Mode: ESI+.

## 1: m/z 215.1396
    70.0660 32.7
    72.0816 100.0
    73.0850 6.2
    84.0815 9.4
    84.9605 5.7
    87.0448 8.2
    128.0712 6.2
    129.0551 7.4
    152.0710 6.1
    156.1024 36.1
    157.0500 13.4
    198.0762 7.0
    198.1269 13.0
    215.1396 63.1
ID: Ion C10H19N2O3+, likely [M+H]+ of C10H18N2O3; structure open. Likely class: Carboxylic acids and derivatives. RT = 0.7 min.
Assigned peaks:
215.1396 = precursor
156.1024 = C8H14NO2+
152.0710 = C8H10NO2+
129.0551 = C6H9O3+
128.0712 = C6H10NO2+
87.0448 = C4H7O2+
84.0815 = C5H10N+
72.0816 = C4H10N+
70.0660 = C4H8N+

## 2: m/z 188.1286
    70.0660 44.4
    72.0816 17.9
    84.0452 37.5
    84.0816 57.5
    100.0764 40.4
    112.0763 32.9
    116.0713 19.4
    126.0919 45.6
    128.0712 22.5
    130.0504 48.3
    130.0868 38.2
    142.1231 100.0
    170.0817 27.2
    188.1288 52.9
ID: Ion C9H18NO3+, likely [M+H]+ of C9H17NO3; structure open. RT = 0.7 min.
Assigned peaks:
188.1288 = precursor
142.1231 = C8H16NO+
130.0868 = C6H12NO2+
130.0504 = C5H8NO3+
128.0712 = C6H10NO2+
126.0919 = C7H12NO+
116.0713 = C5H10NO2+
112.0763 = C6H10NO+
100.0764 = C5H10NO+
84.0816 = C5H10N+
84.0452 = C4H6NO+
72.0816 = C4H10N+
70.0660 = C4H8N+

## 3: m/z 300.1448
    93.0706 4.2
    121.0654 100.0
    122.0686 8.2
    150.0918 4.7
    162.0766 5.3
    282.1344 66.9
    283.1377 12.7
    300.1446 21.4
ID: Ion C14H22NO6+, likely [M+H]+ of C14H21NO6; structure open. RT = 0.7 min.
Assigned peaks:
300.1446 = precursor
282.1344 = C14H20NO5+
162.0766 = C6H12NO4+
150.0918 = C9H12NO+
121.0654 = C8H9O+
93.0706 = C7H9+
Ranked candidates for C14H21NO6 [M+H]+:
6% Oc1ccc(CCNCC2(O)OCC(O)C(O)C2O)cc1 (in silico)
5% OCC1OC(O)(CNCCc2ccc(O)cc2)C(O)C1O (in silico)
89% something else

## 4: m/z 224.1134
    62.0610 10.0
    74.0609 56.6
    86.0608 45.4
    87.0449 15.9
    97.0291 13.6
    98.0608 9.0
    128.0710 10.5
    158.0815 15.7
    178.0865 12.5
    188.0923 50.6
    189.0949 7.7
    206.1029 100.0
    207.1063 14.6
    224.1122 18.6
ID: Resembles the [M+H]+ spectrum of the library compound (CC(NC(C=O)C(O)C(O)C(O)CO)C(O)O, m/z 254.1234); the precursor differs by -CH2O. Formula C8H17NO6, [M+H]+. Treat the relationship as a lead only. RT = 0.7 min.
Assigned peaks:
224.1122 = precursor
206.1029 = C8H16NO5+
188.0923 = C8H14NO4+
158.0815 = C7H12NO3+
128.0710 = C6H10NO2+
98.0608 = C5H8NO+
97.0291 = C5H5O2+
86.0608 = C4H8NO+
74.0609 = C3H8NO+
62.0610 = C2H8NO+

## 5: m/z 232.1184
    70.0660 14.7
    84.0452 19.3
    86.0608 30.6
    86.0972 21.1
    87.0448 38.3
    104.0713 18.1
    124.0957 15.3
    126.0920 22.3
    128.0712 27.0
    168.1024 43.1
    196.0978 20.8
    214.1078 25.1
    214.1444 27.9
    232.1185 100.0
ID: Ion formula C10H18NO5+; adduct and structure open. RT = 0.7 min.
Assigned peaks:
232.1185 = precursor
214.1078 = C10H16NO4+
196.0978 = C10H14NO3+
168.1024 = C9H14NO2+
128.0712 = C6H10NO2+
126.0920 = C7H12NO+
104.0713 = C4H10NO2+
87.0448 = C4H7O2+
86.0972 = C5H12N+
86.0608 = C4H8NO+
84.0452 = C4H6NO+
70.0660 = C4H8N+

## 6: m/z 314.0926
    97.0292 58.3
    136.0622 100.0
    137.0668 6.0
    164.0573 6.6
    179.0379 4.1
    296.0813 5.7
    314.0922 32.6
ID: C11H15N5O4S, [M+H]+: 5'-Deoxy-5'-(methylsulfinyl)adenosine or an isomer (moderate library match). CS(=O)CC1OC(n2cnc3c(N)ncnc32)C(O)C1O. RT = 0.7 min.
Assigned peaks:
314.0922 = precursor
164.0573 = C6H6N5O+
136.0622 = C5H6N5+
97.0292 = C5H5O2+

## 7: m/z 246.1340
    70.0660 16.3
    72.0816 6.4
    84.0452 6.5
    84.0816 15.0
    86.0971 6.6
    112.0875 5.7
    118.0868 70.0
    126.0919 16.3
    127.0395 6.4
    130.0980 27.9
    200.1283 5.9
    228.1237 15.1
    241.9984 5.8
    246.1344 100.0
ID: Ion formula C11H20NO5+; adduct and structure open. RT = 0.8 min.
Assigned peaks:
246.1344 = precursor
228.1237 = C11H18NO4+
200.1283 = C10H18NO3+
127.0395 = C6H7O3+
126.0919 = C7H12NO+
118.0868 = C5H12NO2+
86.0971 = C5H12N+
84.0816 = C5H10N+
84.0452 = C4H6NO+
72.0816 = C4H10N+
70.0660 = C4H8N+

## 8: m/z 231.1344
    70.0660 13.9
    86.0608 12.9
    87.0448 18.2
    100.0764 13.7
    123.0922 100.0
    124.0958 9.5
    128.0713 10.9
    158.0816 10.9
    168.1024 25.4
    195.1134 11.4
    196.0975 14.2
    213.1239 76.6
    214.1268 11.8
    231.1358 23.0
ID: Ion C10H19N2O4+, likely [M+H]+ of C10H18N2O4; structure open. RT = 0.8 min.
Assigned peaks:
231.1358 = precursor
213.1239 = C10H17N2O3+
196.0975 = C10H14NO3+
195.1134 = C10H15N2O2+
168.1024 = C9H14NO2+
158.0816 = C7H12NO3+
128.0713 = C6H10NO2+
123.0922 = C7H11N2+
100.0764 = C5H10NO+
87.0448 = C4H7O2+
86.0608 = C4H8NO+
70.0660 = C4H8N+

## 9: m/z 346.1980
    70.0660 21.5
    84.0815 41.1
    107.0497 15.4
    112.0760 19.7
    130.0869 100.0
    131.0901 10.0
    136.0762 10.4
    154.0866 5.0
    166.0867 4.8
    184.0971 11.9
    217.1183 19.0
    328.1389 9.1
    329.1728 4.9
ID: Ion formula C15H28N3O6+; adduct and structure open. RT = 0.8 min.
Assigned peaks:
329.1728 = C15H25N2O6+
184.0971 = C9H14NO3+
166.0867 = C9H12NO2+
154.0866 = C8H12NO2+
136.0762 = C8H10NO+
130.0869 = C6H12NO2+
112.0760 = C6H10NO+
107.0497 = C7H7O+
84.0815 = C5H10N+
70.0660 = C4H8N+

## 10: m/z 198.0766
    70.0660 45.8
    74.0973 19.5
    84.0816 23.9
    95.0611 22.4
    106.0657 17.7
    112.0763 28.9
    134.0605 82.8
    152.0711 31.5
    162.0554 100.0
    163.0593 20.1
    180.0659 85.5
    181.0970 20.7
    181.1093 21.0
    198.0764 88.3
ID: Ion C9H12NO4+, likely [M+H]+ of C9H11NO4; structure open. RT = 0.8 min.
Assigned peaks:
198.0764 = precursor
180.0659 = C9H10NO3+
162.0554 = C9H8NO2+
152.0711 = C8H10NO2+
134.0605 = C8H8NO+
112.0763 = C6H10NO+
106.0657 = C7H8N+
84.0816 = C5H10N+
70.0660 = C4H8N+

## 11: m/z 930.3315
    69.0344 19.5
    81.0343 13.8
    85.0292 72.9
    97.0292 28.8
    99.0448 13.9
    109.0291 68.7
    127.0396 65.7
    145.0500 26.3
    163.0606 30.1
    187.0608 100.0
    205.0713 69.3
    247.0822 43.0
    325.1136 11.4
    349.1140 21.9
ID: Ion C34H60NO28+, likely [M+NH4]+ of C34H56O28; structure open. Likely class: Organooxygen compounds. RT = 0.8 min.
Assigned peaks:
349.1140 = C14H21O10+
247.0822 = C10H15O7+
205.0713 = C8H13O6+
187.0608 = C8H11O5+
163.0606 = C6H11O5+
145.0500 = C6H9O4+
127.0396 = C6H7O3+
109.0291 = C6H5O2+
99.0448 = C5H7O2+
97.0292 = C5H5O2+
85.0292 = C4H5O2+
81.0343 = C5H5O+
69.0344 = C4H5O+

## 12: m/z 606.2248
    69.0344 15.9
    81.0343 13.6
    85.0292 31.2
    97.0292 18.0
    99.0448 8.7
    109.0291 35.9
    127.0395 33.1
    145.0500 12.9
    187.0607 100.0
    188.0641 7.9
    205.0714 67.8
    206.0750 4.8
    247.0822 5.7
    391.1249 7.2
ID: Ion C22H40NO18+, likely [M+NH4]+ of C22H36O18; structure open. Likely class: Organooxygen compounds. RT = 0.8 min.
Assigned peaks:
247.0822 = C10H15O7+
205.0714 = C8H13O6+
187.0607 = C8H11O5+
145.0500 = C6H9O4+
127.0395 = C6H7O3+
109.0291 = C6H5O2+
99.0448 = C5H7O2+
97.0292 = C5H5O2+
85.0292 = C4H5O2+
81.0343 = C5H5O+
69.0344 = C4H5O+

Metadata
Organism or sample type: Cyrtopodium glutiniferum
MS platform: Q Exactive Plus
Preparation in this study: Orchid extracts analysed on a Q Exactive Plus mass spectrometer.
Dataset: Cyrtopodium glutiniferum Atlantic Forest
